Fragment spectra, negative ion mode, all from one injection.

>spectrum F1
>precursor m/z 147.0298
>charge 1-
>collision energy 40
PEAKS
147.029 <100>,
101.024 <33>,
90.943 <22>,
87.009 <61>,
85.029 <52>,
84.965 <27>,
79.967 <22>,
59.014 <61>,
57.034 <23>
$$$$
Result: The ion is C5H7O5-. Retention time: 368 s.

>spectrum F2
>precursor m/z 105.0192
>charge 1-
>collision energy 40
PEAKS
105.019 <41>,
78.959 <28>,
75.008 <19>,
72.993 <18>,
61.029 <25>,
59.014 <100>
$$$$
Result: The ion is C3H5O4-. Retention time: 368 s.

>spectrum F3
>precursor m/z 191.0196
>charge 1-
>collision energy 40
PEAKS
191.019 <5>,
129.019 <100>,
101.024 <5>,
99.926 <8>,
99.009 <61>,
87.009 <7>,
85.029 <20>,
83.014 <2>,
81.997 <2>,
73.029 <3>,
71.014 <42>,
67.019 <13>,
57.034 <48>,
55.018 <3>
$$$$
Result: The ion is C6H7O7-. Retention time: 368 s.
Chance of each structure for C6H8O7 [M-H]-: Citric acid, O=C(O)CC(O)(CC(=O)O)C(=O)O (43%); Isocitric acid, O=C(O)CC(C(=O)O)C(O)C(=O)O (6%); Glucaro-1,4-lactone, O=C1OC(C(O)C(=O)O)C(O)C1O (6%); something else (45%)

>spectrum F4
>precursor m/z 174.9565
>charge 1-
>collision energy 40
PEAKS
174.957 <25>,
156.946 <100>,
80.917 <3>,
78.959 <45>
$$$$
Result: CH5O6P2-; most likely CH6O6P2 as [M-H]-. No structure assigned. Retention time: 369 s.
Chance of each structure for CH6O6P2 [M-H]-: Medronic acid, O=P(O)(O)CP(=O)(O)O (50%); [hydroxy(hydroxymethyl)phosphoryl]phosphonic acid, O=P(O)(O)P(=O)(O)CO (5%); something else (45%)

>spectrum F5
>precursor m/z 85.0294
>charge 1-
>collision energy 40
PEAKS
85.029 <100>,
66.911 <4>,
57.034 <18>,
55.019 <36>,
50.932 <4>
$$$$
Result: C4H5O2-; most likely C4H6O2 as [M-H]-. No structure assigned. Retention time: 370 s.
Chance of each structure for C4H6O2 [M-H]-: Cyclopropane carboxylic acid, O=C(O)C1CC1 (17%); 3-methyl-2H-oxet-4-ol, CC1=C(O)OC1 (6%); ethylglyoxal, CCC(=O)C=O (4%); something else (73%)

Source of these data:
Instrument: Thermo Q Exactive HF-X Orbitrap
Method: data-dependent MS/MS, negative mode
Run type: pooled QC
Sample: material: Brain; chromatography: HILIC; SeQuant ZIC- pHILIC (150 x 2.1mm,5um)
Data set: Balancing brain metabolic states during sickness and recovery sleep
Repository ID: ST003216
